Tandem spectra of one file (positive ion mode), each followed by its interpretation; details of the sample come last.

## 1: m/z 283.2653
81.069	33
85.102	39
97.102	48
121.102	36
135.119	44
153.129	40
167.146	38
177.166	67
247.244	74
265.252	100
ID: Ion formula C18H35O2+; adduct and structure open. Retention time: 453 s.
Assigned peaks: m/z 81.069 C6H9+ | m/z 85.102 C6H13+ | m/z 97.102 C7H13+ | m/z 121.102 C9H13+ | m/z 135.119 C10H15+ | m/z 153.129 C10H17O+ | m/z 167.146 C11H19O+ | m/z 247.244 C18H31+ (2 H2O lost) | m/z 265.252 C18H33O+ (H2O lost)

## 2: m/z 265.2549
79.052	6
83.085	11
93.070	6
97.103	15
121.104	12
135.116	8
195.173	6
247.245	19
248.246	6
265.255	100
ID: Ion formula C18H33O+; adduct and structure open. May be an in-source fragment. Retention time: 454 s.
Assigned peaks: m/z 83.085 C6H11+ | m/z 93.070 C7H9+ | m/z 97.103 C7H13+ | m/z 135.116 C10H15+ | m/z 195.173 C13H23O+ (C5H10 lost) | m/z 247.245 C18H31+ (H2O lost) | m/z 265.255 C18H33O+ (precursor)

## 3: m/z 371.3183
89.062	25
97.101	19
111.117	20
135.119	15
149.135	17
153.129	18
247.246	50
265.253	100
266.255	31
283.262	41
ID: Ion C22H43O4+, likely [M+H]+ of C22H42O4; structure open. Likely class: Fatty Acyls. Retention time: 460 s.
Chance of each structure for C22H42O4 [M+H]+: 12-butanoyloxyoctadecanoic acid, CCCCCCC(CCCCCCCCCCC(=O)O)OC(=O)CCC 0.08 | 9-butanoyloxyoctadecanoic acid, CCCCCCCCCC(CCCCCCCC(=O)O)OC(=O)CCC 0.06 | none of these 0.86
Assigned peaks: m/z 97.101 C7H13+ | m/z 111.117 C8H15+ | m/z 135.119 C10H15+ | m/z 149.135 C11H17+ | m/z 153.129 C10H17O+ | m/z 265.253 C18H33O+ | m/z 283.262 C18H35O2+ (C4H8O2 lost)

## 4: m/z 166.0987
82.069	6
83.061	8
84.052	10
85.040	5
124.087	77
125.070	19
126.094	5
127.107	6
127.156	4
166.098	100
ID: Ion C8H12N3O+, likely [M+H]+ of C8H11N3O; structure open. Retention time: 504 s.
Chance of each structure for C8H11N3O [M+H]+: CC(=O)Nc1cnc(C)nc1C (in silico) 0.07 | N-(2,5-dimethylpyrimidin-4-yl)acetamide, CC(=O)Nc1nc(C)ncc1C (in silico) 0.07 | N-(4,6-dimethylpyrimidin-2-yl)acetamide, CC(=O)Nc1nc(C)cc(C)n1 0.06 | 1-(4,6-dimethyl-1,3,5-triazin-2-yl)propan-2-one, CC(=O)Cc1nc(C)nc(C)n1 0.06 | N-(2,6-dimethylpyrimidin-4-yl)acetamide, CC(=O)Nc1cc(C)nc(C)n1 (in silico) 0.03 | none of these 0.71
Assigned peaks: m/z 83.061 C4H7N2+ (C4H5NO lost) | m/z 85.040 C3H5N2O+ (C5H7N lost) | m/z 124.087 C6H10N3+ (C2H2O lost) | m/z 125.070 C6H9N2O+ (C2H3N lost) | m/z 166.098 C8H12N3O+ (precursor)

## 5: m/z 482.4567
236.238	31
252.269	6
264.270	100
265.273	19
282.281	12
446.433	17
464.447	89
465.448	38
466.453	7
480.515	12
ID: Lipid: Cer 30:1;O2 (C30H59NO3, [M+H]+). Only the total of carbons and double bonds is known. Retention time: 520 s.
Assigned peaks: m/z 236.238 C16H30N+ | m/z 252.269 C17H34N+ | m/z 264.270 C18H34N+ | m/z 282.281 C18H36NO+ | m/z 446.433 C30H56NO+ (2 H2O lost) | m/z 464.447 C30H58NO2+ (H2O lost)

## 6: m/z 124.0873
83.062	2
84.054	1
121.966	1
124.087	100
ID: Ion formula C6H10N3+; adduct and structure open. Retention time: 538 s.
Assigned peaks: m/z 83.062 C4H7N2+ (C2H3N lost) | m/z 124.087 C6H10N3+ (precursor)

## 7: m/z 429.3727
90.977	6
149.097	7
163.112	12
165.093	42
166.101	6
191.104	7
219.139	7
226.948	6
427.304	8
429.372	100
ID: Ion formula C29H49O2+; adduct and structure open. Retention time: 545 s.
Assigned peaks: m/z 149.097 C10H13O+ | m/z 163.112 C11H15O+ | m/z 165.093 C10H13O2+ | m/z 219.139 C14H19O2+ | m/z 429.372 C29H49O2+ (precursor)

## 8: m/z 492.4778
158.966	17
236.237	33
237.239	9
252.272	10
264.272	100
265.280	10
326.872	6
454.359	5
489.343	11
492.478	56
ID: Ion formula C32H62NO2+; adduct and structure open. Retention time: 551 s.
Assigned peaks: m/z 236.237 C16H30N+ | m/z 252.272 C17H34N+ | m/z 264.272 C18H34N+ | m/z 492.478 C32H62NO2+ (precursor)

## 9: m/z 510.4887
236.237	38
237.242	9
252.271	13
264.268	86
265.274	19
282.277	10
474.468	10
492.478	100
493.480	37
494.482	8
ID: Cer 32:1;O2, C32H63NO3, [M+H]+; ceramide by its class-specific fragments. Retention time: 552 s.
Assigned peaks: m/z 236.237 C16H30N+ | m/z 252.271 C17H34N+ | m/z 264.268 C18H34N+ | m/z 474.468 C32H60NO+ (2 H2O lost) | m/z 492.478 C32H62NO2+ (H2O lost)

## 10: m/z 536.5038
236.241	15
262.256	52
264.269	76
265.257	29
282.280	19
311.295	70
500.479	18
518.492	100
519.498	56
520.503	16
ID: ceramide; Cer 34:2;O2; C34H65NO3; [M+H]+. Retention time: 556 s.
Assigned peaks: m/z 236.241 C16H30N+ | m/z 262.256 C18H32N+ | m/z 264.269 C18H34N+ | m/z 265.257 C18H33O+ | m/z 282.280 C18H36NO+ | m/z 311.295 C20H39O2+ | m/z 518.492 C34H64NO2+ (H2O lost)

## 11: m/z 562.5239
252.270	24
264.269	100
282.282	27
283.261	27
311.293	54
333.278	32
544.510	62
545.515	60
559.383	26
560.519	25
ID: Head-group and chain ions give ceramide: Cer 18:1;O2/18:2, C36H67NO3, [M+H]+. Retention time: 562 s.
Assigned peaks: m/z 252.270 C17H34N+ | m/z 264.269 C18H34N+ | m/z 282.282 C18H36NO+ | m/z 311.293 C20H39O2+ | m/z 333.278 C22H37O2+ | m/z 544.510 C36H66NO2+ (H2O lost)

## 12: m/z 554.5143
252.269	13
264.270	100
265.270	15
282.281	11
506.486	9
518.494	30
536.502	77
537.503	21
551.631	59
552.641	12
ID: Ion C34H68NO4+, likely [M+H]+ of C34H67NO4; structure open. Likely class: Organooxygen compounds. Retention time: 563 s.
Assigned peaks: m/z 252.269 C17H34N+ | m/z 264.270 C18H34N+ | m/z 282.281 C18H36NO+ | m/z 518.494 C34H64NO2+ (2 H2O lost) | m/z 536.502 C34H66NO3+ (H2O lost)

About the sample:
Sample origin: Homo sapiens
Acquired on: impact
Extract: ethanol-water (9:1)
Material: feces
Clinical group: healthy
Method: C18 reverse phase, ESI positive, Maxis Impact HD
Time: day 12
Data set: Malawi Legume Study
